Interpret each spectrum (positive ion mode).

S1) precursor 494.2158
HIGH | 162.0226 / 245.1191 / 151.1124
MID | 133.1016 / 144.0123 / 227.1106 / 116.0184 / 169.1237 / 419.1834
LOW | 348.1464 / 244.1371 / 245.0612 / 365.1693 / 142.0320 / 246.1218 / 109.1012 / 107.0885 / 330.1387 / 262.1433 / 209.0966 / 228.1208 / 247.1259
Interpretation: Main product ions: 162.0226 C5H8NO3S+, 151.1124 C10H15O+. Ion C20H36N3O9S+, likely [M+H]+ of C20H35N3O9S; structure open. Class: Carboxylic acids and derivatives. Confidence 0.92. tR 2.9 min.
Possible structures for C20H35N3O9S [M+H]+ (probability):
- NC(CCC(=O)NC(CSC(CCCCCCCO)CC(=O)O)C(=O)NCC(=O)O)C(=O)O (in silico): 18%
- something else: 82%

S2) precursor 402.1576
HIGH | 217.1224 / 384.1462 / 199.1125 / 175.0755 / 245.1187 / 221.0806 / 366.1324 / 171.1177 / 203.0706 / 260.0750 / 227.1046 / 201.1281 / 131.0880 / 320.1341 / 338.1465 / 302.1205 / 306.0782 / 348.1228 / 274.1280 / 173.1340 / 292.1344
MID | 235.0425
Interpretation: Main product ions: 384.1462 C18H26NO6S+, 217.1224 C14H17O2+, 199.1125 C14H15O+. Ion C18H28NO7S+, likely [M+H]+ of C18H27NO7S; structure open. Confidence 0.91. tR 3.0 min.

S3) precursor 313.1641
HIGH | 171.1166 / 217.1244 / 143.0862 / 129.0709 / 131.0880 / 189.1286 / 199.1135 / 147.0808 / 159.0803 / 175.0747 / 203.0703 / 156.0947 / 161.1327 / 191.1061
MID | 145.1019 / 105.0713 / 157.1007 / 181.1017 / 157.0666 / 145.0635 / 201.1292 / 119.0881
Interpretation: Main product ions: 171.1166 C13H15+, 143.0862 C11H11+, 129.0709 C10H9+. Ion C16H25O6+, likely [M+H]+ of C16H24O6; structure open. Class: Prenol lipids. Confidence 0.97. tR 3.9 min.
Possible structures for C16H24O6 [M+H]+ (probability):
- Trichoderonic acid A, COCC1(O)CCC(C(C)C)C2C=C(C(=O)O)COC(=O)C21: 10%
- something else: 90%

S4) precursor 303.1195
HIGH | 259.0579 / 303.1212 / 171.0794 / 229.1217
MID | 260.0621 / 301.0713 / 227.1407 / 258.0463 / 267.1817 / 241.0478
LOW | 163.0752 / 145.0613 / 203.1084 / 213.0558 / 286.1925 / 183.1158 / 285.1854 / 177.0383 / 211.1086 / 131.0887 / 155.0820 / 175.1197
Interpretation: Peaks explained: 259.0579 C12H12NaO5+, 229.1217 C15H17O2+, 163.0752 C10H11O2+. Composition C15H20NaO5+; not identified further. Confidence 0.93. tR 4.2 min.

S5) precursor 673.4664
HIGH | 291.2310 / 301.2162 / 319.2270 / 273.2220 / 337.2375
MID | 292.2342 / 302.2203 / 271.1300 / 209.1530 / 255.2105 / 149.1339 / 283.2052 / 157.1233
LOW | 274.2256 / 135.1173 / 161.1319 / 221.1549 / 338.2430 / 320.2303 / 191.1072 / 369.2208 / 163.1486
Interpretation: Fragments: 319.2270 C20H31O3+, 301.2162 C20H29O2+, 291.2310 C19H31O2+. Composition C40H65O8+; not identified further. Confidence 0.99. tR 5.5 min.

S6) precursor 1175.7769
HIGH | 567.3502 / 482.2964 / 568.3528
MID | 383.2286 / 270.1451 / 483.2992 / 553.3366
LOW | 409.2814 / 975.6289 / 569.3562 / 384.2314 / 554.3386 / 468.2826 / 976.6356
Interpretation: Level 3: related to the [M+H]+ ion of Trichodermide D, CCC(C)C(NC(=O)C(CCC(N)=O)NC(=O)C(C)(C)NC(C)=O)C(=O)NC(C(=O)NC(C)(C)C(=O)N1CCCC1C(=O)NC(C(=O)NC(CC(C)C)C(=O)NC(C)(C)C(=O)N1CCCC1C(=O)NC(CO)C(C)C)C(C)CC)C(C)C, with +CH2 (+14.0157 Da). So [M+H]+ of C58H102N12O13. Reads as one more CH2 (methylated form or homolog). tR 6.2 min.

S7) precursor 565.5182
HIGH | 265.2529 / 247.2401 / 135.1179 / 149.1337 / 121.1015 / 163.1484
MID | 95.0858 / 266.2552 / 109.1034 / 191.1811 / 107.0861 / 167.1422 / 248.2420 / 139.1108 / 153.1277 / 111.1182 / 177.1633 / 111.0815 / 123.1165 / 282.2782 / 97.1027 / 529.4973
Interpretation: Composition C36H69O4+; not identified further. Class: Fatty Acyls. Confidence 1.00. tR 7.8 min.

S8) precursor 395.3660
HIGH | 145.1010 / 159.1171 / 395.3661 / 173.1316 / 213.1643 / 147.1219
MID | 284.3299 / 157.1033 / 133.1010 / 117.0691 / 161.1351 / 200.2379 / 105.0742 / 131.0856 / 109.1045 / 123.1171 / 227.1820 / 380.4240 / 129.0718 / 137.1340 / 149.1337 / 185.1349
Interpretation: Fragments: 213.1643 C16H21+, 159.1171 C12H15+, 145.1010 C11H13+. Composition C29H47+; not identified further. Class: Steroids and steroid derivatives. Confidence 0.96. tR 8.5 min.

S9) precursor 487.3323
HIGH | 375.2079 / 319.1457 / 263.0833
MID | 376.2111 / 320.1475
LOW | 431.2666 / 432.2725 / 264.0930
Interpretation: Assigned ions: 375.2079 C22H32O3P+, 319.1457 C18H24O3P+, 263.0833 C14H16O3P+. Ion C30H48O3P+, likely [M+H]+ of C30H47O3P; structure open. Class: Benzene and substituted derivatives. Confidence 0.94. tR 8.6 min.
Possible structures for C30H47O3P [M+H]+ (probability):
- CCP(=O)(Oc1ccc(C(C)(C)C)cc1C(C)(C)C)Oc1ccc(C(C)(C)C)cc1C(C)(C)C (in silico): 8%
- bis(2,4-ditert-butyl-6-methylphenyl) hydrogen phosphite, Cc1cc(C(C)(C)C)cc(C(C)(C)C)c1OP(O)Oc1c(C)cc(C(C)(C)C)cc1C(C)(C)C: 6%
- bis(2,4-ditert-butylphenyl) ethyl phosphite, CCOP(Oc1ccc(C(C)(C)C)cc1C(C)(C)C)Oc1ccc(C(C)(C)C)cc1C(C)(C)C: 4%
- bis(2,6-ditert-butyl-4-methylphenyl) hydrogen phosphite, Cc1cc(C(C)(C)C)c(OP(O)Oc2c(C(C)(C)C)cc(C)cc2C(C)(C)C)c(C(C)(C)C)c1: 4%
- something else: 78%

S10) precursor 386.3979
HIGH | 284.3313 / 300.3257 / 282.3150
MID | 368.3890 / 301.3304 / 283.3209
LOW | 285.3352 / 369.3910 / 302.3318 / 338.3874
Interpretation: Assigned ions: 368.3890 C24H50NO+, 300.3257 C19H42NO+, 284.3313 C19H42N+, 282.3150 C19H40N+. Ion C24H52NO2+, likely [M+H]+ of C24H51NO2; structure open. Confidence 0.72. tR 9.4 min.

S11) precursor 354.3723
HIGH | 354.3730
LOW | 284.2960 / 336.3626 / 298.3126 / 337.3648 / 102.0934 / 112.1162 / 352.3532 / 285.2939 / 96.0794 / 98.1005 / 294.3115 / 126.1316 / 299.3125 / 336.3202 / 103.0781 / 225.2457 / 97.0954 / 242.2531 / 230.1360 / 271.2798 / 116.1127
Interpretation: Peaks explained: 336.3626 C23H46N+, 284.2960 C18H38NO+. Composition C23H48NO+; not identified further. Confidence 0.92. tR 9.5 min.

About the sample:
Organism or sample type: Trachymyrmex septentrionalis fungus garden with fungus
Instrument: maXis
This injection: extract: dichloromethane-methanol 2:1; strain: JKS1884; material: fungus garden; method: C18 reverse phase, ESI positive, maXis Q-TOF
Dataset: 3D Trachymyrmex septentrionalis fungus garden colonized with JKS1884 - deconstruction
